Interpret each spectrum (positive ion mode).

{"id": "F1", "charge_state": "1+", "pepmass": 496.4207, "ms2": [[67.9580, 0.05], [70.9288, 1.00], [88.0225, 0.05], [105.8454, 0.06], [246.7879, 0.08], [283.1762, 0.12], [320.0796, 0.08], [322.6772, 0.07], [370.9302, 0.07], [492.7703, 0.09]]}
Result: No annotation. RT 1354 s.

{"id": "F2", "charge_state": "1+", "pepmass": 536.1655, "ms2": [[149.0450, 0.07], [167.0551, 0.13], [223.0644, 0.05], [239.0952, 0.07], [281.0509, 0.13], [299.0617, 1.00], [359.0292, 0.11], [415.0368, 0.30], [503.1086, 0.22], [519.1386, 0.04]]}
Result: Not annotated. RT 1355 s.

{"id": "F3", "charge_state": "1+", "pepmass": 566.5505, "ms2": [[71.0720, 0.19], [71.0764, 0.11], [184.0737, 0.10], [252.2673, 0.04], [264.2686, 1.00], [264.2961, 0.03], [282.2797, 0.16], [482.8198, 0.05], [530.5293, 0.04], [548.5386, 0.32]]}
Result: Fragments are those of a ceramide. Mass fits Cer 18:1;O2/18:0, C36H71NO3, as [M+H]+. Double-bond positions are not determined. RT 1355 s.
Annotated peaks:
  264.2686: C18H34N+
  282.2797: C18H36NO+
  530.5293: C36H68NO+ loss of 2 H2O
  548.5386: C36H70NO2+ loss of H2O

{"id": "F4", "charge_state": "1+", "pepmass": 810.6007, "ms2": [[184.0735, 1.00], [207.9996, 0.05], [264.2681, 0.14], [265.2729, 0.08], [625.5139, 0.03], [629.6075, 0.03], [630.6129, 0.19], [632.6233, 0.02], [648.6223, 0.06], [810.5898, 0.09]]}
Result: Fragments are those of a phosphatidylcholine. Mass fits PC 38:4, C46H84NO8P, as [M+H]+. Sum composition; the individual chains are not resolved. RT 1356 s.
Annotated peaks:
  264.2681: C18H34N+

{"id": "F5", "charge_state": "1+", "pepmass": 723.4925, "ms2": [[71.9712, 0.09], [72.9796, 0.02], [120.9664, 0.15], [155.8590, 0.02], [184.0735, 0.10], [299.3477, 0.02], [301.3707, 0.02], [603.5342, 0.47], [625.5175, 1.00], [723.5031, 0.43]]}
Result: C39H73NaO8P+; most likely C39H73O8P as [M+Na]+. No structure assigned. Likely class: Glycerophospholipids. (p = 0.96). RT 1358 s.
Annotated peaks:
  603.5342: C37H72NaO4+
  625.5175: C39H70NaO4+ loss of H3PO4

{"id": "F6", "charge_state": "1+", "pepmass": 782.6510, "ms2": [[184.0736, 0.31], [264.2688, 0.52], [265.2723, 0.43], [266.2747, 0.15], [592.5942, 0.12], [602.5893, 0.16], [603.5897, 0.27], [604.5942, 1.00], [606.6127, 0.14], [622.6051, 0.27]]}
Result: [M+H]+ of HexCer 18:1;O2/22:1, C46H87NO8 (rule-based lipid annotation). RT 1359 s.
Annotated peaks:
  264.2688: C18H34N+
  592.5942: C43H76+•
  602.5893: C40H76NO2+
  604.5942: C44H76+•
  606.6127: C44H78+•
  622.6051: C44H78O+•

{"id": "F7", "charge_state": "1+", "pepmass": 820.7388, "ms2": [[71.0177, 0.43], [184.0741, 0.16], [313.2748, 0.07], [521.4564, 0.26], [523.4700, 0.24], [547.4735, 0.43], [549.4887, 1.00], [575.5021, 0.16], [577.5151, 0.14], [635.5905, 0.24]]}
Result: triacylglycerol; TG 48:2; C51H94O6; [M+NH4]+. Sum composition; the individual chains are not resolved. RT 1362 s.
Annotated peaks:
  313.2748: C19H37O3+
  521.4564: C33H61O4+
  547.4735: C35H63O4+
  549.4887: C35H65O4+
  575.5021: C37H67O4+

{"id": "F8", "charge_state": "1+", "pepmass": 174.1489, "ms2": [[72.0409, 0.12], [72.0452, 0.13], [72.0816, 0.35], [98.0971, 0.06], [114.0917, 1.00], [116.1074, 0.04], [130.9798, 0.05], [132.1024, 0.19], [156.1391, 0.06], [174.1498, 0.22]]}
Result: C9H20NO2+; most likely C9H19NO2 as [M+H]+. No structure assigned. (p = 0.97). RT 1364 s.
Candidates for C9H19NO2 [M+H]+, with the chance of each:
  CC(=O)CC(C)NC(C)(C)CO (in silico) (0.14)
  other (0.86)
Annotated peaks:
  72.0452: C3H6NO+
  72.0816: C4H10N+
  98.0971: C6H12N+ loss of C3H8O2
  114.0917: C6H12NO+ loss of C3H8O
  132.1024: C6H14NO2+ loss of C3H6
  156.1391: C9H18NO+ loss of H2O
  174.1498: C9H20NO2+ (precursor)

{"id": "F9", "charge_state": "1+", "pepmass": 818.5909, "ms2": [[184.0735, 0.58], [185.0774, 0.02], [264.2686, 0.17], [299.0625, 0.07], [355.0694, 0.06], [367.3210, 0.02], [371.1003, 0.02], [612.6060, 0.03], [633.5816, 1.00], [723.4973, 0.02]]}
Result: Lipid: PS 38:1 (C44H84NO10P, [M+H]+). Sum composition; the individual chains are not resolved. RT 1364 s.
Annotated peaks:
  264.2686: C18H34N+
  633.5816: C41H77O4+

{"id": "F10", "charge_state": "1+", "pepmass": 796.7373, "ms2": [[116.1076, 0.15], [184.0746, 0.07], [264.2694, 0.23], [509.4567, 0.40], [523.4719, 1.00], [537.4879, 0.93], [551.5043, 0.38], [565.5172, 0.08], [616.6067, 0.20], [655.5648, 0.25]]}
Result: Ion formula C49H98NO6+; adduct and structure open. Likely class: Glycerolipids. (p = 1.00). RT 1364 s.
Annotated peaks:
  264.2694: C18H34N+
  509.4567: C32H61O4+
  523.4719: C33H63O4+
  537.4879: C34H65O4+
  551.5043: C35H67O4+
  565.5172: C36H69O4+

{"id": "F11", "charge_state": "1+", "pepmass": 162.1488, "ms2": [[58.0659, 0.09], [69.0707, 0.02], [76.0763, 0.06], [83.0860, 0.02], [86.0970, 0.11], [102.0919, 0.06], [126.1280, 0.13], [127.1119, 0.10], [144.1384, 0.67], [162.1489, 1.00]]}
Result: Ion formula C8H20NO2+; adduct and structure open. (p = 0.99). RT 1364 s.
Annotated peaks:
  58.0659: C3H8N+
  76.0763: C3H10NO+ loss of C5H10O
  86.0970: C5H12N+ loss of C3H8O2
  102.0919: C5H12NO+ loss of C3H8O
  126.1280: C8H16N+ loss of 2 H2O
  127.1119: C8H15O+ loss of H2O + NH3
  144.1384: C8H18NO+ loss of H2O
  162.1489: C8H20NO2+ (precursor)

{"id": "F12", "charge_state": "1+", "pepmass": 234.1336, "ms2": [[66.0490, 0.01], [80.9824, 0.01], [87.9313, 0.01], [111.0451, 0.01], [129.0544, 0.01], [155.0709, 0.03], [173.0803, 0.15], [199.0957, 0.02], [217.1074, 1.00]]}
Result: Ion formula C10H20NO5+; adduct and structure open. (p = 1.00). RT 1366 s.
Annotated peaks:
  173.0803: C8H13O4+ loss of C2H7NO
  217.1074: C10H17O5+ loss of NH3

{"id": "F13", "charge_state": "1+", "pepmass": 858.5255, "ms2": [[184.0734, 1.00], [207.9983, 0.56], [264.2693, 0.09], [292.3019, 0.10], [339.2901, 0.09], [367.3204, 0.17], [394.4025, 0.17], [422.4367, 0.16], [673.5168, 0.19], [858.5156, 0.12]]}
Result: Ion formula C46H78NNaO10P+; adduct and structure open. Likely class: Glycerophospholipids. (p = 0.91). RT 1368 s.
Annotated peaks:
  207.9983: C3H8NNaO6P+
  264.2693: C18H34N+
  339.2901: C21H39O3+
  367.3204: C23H43O3+
  422.4367: C28H56NO+

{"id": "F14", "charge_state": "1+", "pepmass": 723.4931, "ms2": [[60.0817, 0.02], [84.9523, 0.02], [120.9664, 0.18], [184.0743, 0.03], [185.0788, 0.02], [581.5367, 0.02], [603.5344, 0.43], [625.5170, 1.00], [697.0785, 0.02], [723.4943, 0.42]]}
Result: C39H73NaO8P+; most likely C39H73O8P as [M+Na]+. No structure assigned. Likely class: Glycerophospholipids. (p = 0.97). RT 1369 s.
Annotated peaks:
  603.5344: C37H72NaO4+
  625.5170: C39H70NaO4+ loss of H3PO4
  723.4943: C39H73NaO8P+ (precursor)

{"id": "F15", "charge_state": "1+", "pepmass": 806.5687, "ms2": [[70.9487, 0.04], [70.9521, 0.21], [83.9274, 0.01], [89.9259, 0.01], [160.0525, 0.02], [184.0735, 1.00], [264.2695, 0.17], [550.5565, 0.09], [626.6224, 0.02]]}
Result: [M+H]+ of PC 38:6, C46H80NO8P (rule-based lipid annotation). RT 1371 s.
Annotated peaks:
  264.2695: C18H34N+
  550.5565: C36H72NO2+

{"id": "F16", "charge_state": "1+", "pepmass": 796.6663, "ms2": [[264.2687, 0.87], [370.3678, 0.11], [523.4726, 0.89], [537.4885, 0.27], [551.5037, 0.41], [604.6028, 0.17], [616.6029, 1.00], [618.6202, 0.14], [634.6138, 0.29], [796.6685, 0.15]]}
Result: Lipid: HexCer 18:1;O2/23:1 (C47H89NO8, [M+H]+). RT 1371 s.
Annotated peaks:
  264.2687: C18H34N+
  370.3678: C23H48NO2+
  523.4726: C33H63O4+
  537.4885: C34H65O4+
  551.5037: C35H67O4+
  604.6028: C40H78NO2+
  616.6029: C41H78NO2+
  618.6202: C41H80NO2+
  634.6138: C41H80NO3+
  796.6685: C47H90NO8+ (precursor)

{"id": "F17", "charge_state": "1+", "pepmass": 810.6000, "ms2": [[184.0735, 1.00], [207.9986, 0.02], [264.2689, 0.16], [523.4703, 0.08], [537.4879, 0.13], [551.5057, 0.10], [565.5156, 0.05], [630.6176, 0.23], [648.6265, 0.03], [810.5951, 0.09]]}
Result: phosphatidylcholine; PC 38:4; C46H84NO8P; [M+H]+. RT 1372 s.
Annotated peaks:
  264.2689: C18H34N+
  523.4703: C33H63O4+
  537.4879: C34H65O4+
  551.5057: C35H67O4+
  630.6176: C42H80NO2+
  810.5951: C46H85NO8P+ (precursor)

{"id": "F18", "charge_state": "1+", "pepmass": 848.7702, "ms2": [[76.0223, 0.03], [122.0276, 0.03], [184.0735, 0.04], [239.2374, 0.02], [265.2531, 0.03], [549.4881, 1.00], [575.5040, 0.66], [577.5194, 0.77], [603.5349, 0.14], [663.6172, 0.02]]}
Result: [M+NH4]+ of TG 50:2, C53H98O6 (rule-based lipid annotation). Sum composition; the individual chains are not resolved. RT 1372 s.
Annotated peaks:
  549.4881: C35H65O4+
  575.5040: C37H67O4+
  577.5194: C37H69O4+
  603.5349: C39H71O4+

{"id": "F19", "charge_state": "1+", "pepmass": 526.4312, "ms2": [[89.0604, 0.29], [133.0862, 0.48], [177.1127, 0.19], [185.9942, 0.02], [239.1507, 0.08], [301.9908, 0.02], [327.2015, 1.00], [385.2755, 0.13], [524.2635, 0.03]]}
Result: C27H60NO8+; most likely C27H56O8 as [M+NH4]+. No structure assigned. Likely class: Organooxygen compounds. (p = 0.96). RT 1373 s.
Candidates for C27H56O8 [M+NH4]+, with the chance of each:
  CCCCCCCCCCCCCOCCOCCOCCOCCOCCOCCOCCO (0.19)
  CCCCCCCCCCCC(C)OCCOCCOCCOCCOCCOCCOCCO (in silico) (0.10)
  other (0.71)
Annotated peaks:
  327.2015: C14H31O8+

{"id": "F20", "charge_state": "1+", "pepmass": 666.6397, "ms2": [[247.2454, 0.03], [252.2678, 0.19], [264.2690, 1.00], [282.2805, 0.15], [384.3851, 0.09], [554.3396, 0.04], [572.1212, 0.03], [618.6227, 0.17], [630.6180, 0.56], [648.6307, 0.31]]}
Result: C42H84NO4+; most likely C42H83NO4 as [M+H]+. No structure assigned. Likely class: Sphingolipids. (p = 0.96). RT 1374 s.
Annotated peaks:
  252.2678: C17H34N+
  264.2690: C18H34N+
  282.2805: C18H36NO+
  384.3851: C24H50NO2+
  630.6180: C42H80NO2+ loss of 2 H2O
  648.6307: C42H82NO3+ loss of H2O

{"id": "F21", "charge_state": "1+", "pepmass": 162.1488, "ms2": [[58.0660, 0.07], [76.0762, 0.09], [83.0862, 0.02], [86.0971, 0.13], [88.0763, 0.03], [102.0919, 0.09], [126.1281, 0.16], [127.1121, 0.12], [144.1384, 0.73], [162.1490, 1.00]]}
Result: Ion formula C8H20NO2+; adduct and structure open. (p = 0.99). RT 1375 s.
Annotated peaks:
  58.0660: C3H8N+
  76.0762: C3H10NO+ loss of C5H10O
  86.0971: C5H12N+ loss of C3H8O2
  88.0763: C4H10NO+ loss of C4H10O
  102.0919: C5H12NO+ loss of C3H8O
  126.1281: C8H16N+ loss of 2 H2O
  127.1121: C8H15O+ loss of H2O + NH3
  144.1384: C8H18NO+ loss of H2O
  162.1490: C8H20NO2+ (precursor)

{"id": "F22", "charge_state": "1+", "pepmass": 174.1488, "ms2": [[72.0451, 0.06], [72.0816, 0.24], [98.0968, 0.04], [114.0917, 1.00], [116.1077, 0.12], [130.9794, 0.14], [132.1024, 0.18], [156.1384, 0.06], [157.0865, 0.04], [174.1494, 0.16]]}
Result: C9H20NO2+; most likely C9H19NO2 as [M+H]+. No structure assigned. (p = 0.97). RT 1375 s.
Candidates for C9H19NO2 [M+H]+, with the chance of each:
  CC(=O)CC(C)NC(C)(C)CO (in silico) (0.14)
  other (0.86)
Annotated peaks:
  72.0451: C3H6NO+
  72.0816: C4H10N+
  114.0917: C6H12NO+ loss of C3H8O
  116.1077: C6H14NO+ loss of C3H6O
  132.1024: C6H14NO2+ loss of C3H6
  156.1384: C9H18NO+ loss of H2O
  174.1494: C9H20NO2+ (precursor)

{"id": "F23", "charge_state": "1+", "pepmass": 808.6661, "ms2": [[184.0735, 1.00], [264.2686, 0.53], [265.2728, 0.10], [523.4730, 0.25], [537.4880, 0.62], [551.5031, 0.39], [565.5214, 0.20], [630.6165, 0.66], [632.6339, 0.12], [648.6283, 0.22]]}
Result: Lipid: HexCer 18:1;O2/24:2 (C48H89NO8, [M+H]+). Double-bond positions are not determined. RT 1377 s.
Annotated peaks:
  264.2686: C18H34N+
  523.4730: C33H63O4+
  537.4880: C34H65O4+
  551.5031: C35H67O4+
  565.5214: C36H69O4+
  630.6165: C42H80NO2+
  632.6339: C42H82NO2+
  648.6283: C42H82NO3+

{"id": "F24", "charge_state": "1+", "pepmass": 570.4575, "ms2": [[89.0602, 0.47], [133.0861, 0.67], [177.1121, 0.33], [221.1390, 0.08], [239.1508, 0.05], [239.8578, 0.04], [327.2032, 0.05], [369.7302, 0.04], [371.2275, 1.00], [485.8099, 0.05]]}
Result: C29H64NO9+; most likely C29H60O9 as [M+NH4]+. No structure assigned. (p = 0.93). RT 1379 s.
Candidates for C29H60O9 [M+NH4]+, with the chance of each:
  CCCCCCCCCCCC(C)OCCOCCOCCOCCOCCOCCOCCOCCO (0.23)
  CCCCCCCCCCCCCOCCOCCOCCOCCOCCOCCOCCOCCO (0.06)
  CCCCCCC(CCCCCC)OCCOCCOCCOCCOCCOCCOCCOCCO (in silico) (0.03)
  other (0.68)
Annotated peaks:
  89.0602: C4H9O2+
  133.0861: C6H13O3+
  177.1121: C8H17O4+
  221.1390: C10H21O5+
  371.2275: C16H35O9+

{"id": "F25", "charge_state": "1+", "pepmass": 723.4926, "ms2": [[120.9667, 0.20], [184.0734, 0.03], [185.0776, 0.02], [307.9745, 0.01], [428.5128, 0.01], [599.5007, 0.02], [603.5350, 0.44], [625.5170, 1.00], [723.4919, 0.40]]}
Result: C39H73NaO8P+; most likely C39H73O8P as [M+Na]+. No structure assigned. Likely class: Glycerophospholipids. (p = 0.97). RT 1379 s.
Annotated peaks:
  603.5350: C37H72NaO4+
  625.5170: C39H70NaO4+ loss of H3PO4
  723.4919: C39H73NaO8P+ (precursor)

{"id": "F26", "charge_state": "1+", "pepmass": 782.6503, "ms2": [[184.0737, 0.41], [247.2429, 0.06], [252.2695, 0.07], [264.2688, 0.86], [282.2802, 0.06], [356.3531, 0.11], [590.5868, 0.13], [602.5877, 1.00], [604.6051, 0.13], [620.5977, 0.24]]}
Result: [M+H]+ of HexCer 18:1;O2/22:1, C46H87NO8 (rule-based lipid annotation). Double-bond positions are not determined. RT 1379 s.
Annotated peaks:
  247.2429: C18H31+
  252.2695: C17H34N+
  264.2688: C18H34N+
  282.2802: C18H36NO+
  356.3531: C22H46NO2+
  590.5868: C39H76NO2+
  602.5877: C40H76NO2+
  604.6051: C40H78NO2+
  620.5977: C40H78NO3+

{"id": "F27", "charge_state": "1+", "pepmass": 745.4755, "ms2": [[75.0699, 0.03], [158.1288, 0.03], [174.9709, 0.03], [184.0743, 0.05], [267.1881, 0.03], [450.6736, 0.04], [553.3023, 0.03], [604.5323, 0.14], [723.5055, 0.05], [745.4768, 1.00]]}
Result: Unassigned. RT 1381 s.

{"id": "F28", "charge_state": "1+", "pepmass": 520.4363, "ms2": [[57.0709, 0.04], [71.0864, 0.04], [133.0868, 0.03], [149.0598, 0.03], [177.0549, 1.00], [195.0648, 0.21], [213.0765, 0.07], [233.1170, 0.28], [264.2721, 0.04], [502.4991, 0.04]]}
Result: C32H58NO4+; most likely C32H54O4 as [M+NH4]+. No structure assigned. (p = 0.94). RT 1382 s.
Annotated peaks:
  177.0549: C10H9O3+
  195.0648: C10H11O4+
  233.1170: C14H17O3+

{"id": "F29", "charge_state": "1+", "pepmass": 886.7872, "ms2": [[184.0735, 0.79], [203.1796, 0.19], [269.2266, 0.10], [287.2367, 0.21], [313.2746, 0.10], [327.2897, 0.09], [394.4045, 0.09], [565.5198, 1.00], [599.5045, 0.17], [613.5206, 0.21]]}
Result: [M+NH4]+ of TG 53:4, C56H100O6 (rule-based lipid annotation). Only the total of carbons and double bonds is known. RT 1383 s.
Annotated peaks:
  203.1796: C15H23+
  269.2266: C20H29+
  287.2367: C20H31O+
  313.2746: C19H37O3+
  327.2897: C20H39O3+
  394.4045: C26H52NO+
  565.5198: C36H69O4+
  599.5045: C39H67O4+
  613.5206: C40H69O4+

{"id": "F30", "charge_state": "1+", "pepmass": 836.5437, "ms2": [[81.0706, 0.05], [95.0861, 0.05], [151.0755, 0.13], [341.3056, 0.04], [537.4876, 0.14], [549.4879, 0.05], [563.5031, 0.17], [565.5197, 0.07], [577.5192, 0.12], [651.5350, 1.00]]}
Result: Level 3: PS 40:6 | C46H78NO10P | [M+H]+. RT 1383 s.
Annotated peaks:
  81.0706: C6H9+
  95.0861: C7H11+
  151.0755: C9H11O2+
  341.3056: C21H41O3+
  537.4876: C34H65O4+
  549.4879: C35H65O4+
  563.5031: C36H67O4+
  565.5197: C36H69O4+
  577.5192: C37H69O4+

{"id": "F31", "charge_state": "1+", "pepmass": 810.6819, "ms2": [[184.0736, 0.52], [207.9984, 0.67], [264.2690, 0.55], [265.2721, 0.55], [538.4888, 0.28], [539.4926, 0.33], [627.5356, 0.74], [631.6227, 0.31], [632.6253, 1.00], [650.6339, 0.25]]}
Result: [M+H]+ of HexCer 18:1;O2/24:1, C48H91NO8 (rule-based lipid annotation). Double-bond positions are not determined. RT 1383 s.
Annotated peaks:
  264.2690: C18H34N+
  632.6253: C46H80+•
  650.6339: C46H82O+•

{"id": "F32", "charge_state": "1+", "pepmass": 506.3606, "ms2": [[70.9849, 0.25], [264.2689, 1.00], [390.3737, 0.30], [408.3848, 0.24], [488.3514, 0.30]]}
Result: [M+H]+ of CerP 26:1;O2, C26H52NO6P. (p = 0.96). RT 1384 s.
Annotated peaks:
  264.2689: C18H34N+
  408.3848: C26H50NO2+ loss of H3PO4
  488.3514: C26H51NO5P+ loss of H2O

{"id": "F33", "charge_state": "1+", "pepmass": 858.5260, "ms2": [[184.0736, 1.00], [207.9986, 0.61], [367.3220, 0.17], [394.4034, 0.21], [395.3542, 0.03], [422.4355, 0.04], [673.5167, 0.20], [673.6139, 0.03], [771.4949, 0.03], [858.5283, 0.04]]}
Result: Ion formula C46H78NNaO10P+; adduct and structure open. Likely class: Glycerophospholipids. (p = 0.91). RT 1384 s.
Annotated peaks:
  207.9986: C3H8NNaO6P+
  367.3220: C23H43O3+
  394.4034: C26H52NO+
  858.5283: C46H78NNaO10P+ (precursor)

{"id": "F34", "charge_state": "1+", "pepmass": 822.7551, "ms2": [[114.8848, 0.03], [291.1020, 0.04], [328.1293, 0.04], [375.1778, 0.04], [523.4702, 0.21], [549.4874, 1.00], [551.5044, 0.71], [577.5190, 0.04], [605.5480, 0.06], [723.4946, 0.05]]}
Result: Lipid: TG 48:1 (C51H96O6, [M+NH4]+). RT 1385 s.
Annotated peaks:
  523.4702: C33H63O4+
  549.4874: C35H65O4+
  551.5044: C35H67O4+
  577.5190: C37H69O4+

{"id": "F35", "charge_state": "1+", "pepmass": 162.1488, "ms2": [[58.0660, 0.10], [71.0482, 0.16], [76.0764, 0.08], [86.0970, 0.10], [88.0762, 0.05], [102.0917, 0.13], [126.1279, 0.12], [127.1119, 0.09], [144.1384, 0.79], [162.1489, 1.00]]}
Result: Ion formula C8H20NO2+; adduct and structure open. (p = 0.99). RT 1386 s.
Annotated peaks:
  58.0660: C3H8N+
  71.0482: C4H7O+ loss of C4H13NO
  76.0764: C3H10NO+ loss of C5H10O
  86.0970: C5H12N+ loss of C3H8O2
  88.0762: C4H10NO+ loss of C4H10O
  102.0917: C5H12NO+ loss of C3H8O
  126.1279: C8H16N+ loss of 2 H2O
  127.1119: C8H15O+ loss of H2O + NH3
  144.1384: C8H18NO+ loss of H2O
  162.1489: C8H20NO2+ (precursor)

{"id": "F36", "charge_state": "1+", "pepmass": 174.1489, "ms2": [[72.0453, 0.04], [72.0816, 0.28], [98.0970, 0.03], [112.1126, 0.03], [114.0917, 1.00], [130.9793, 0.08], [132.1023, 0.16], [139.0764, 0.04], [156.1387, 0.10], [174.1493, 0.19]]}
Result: C9H20NO2+; most likely C9H19NO2 as [M+H]+. No structure assigned. (p = 0.98). RT 1387 s.
Candidates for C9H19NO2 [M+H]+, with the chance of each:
  CC(=O)CC(C)NC(C)(C)CO (in silico) (0.14)
  other (0.86)
Annotated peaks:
  72.0453: C3H6NO+
  72.0816: C4H10N+
  114.0917: C6H12NO+ loss of C3H8O
  132.1023: C6H14NO2+ loss of C3H6
  156.1387: C9H18NO+ loss of H2O
  174.1493: C9H20NO2+ (precursor)

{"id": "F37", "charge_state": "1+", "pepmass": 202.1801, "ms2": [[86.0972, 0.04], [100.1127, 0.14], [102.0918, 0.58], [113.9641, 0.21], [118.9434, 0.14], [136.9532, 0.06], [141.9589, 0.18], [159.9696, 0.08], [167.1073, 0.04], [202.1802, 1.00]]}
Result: Ion formula C11H24NO2+; adduct and structure open. (p = 0.99). RT 1387 s.
Candidates, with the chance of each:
  Cyclohexyl isovalerate, CC(C)CC(=O)OC1CCCCC1 as [M+NH4]+ (0.18)
  4-Hydroxy-1-(2-hydroxyethyl)-2,2,6,6-tetramethylpiperidine, CC1(C)CC(O)CC(C)(C)N1CCO as [M+H]+ (0.04)
  2-Hexenyl 2-methylbutyrate, CCCC=CCOC(=O)C(C)CC as [M+NH4]+ (0.03)
  other (0.75)
Annotated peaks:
  86.0972: C5H12N+
  100.1127: C6H14N+
  102.0918: C5H12NO+
  202.1802: C11H24NO2+ (precursor)

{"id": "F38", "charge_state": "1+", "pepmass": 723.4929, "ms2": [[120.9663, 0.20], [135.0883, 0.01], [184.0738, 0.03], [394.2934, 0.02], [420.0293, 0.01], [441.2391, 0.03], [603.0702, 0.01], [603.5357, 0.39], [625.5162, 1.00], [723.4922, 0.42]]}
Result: C39H73NaO8P+; most likely C39H73O8P as [M+Na]+. No structure assigned. Likely class: Glycerophospholipids. (p = 0.97). RT 1389 s.
Annotated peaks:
  625.5162: C39H70NaO4+ loss of H3PO4
  723.4922: C39H73NaO8P+ (precursor)

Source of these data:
Species: Mus musculus
Acquired on: Q Exactive
Genotype: wild type
Extract: chloroform lipid extract, 3x diluted
Material: whole brain
Data set: MetaboLights MTBLS378 - GNPS FDR-controlled metabolite annotation for high-resolution imaging mass spectrometry imaging MS (LC-MS assay)
Accession: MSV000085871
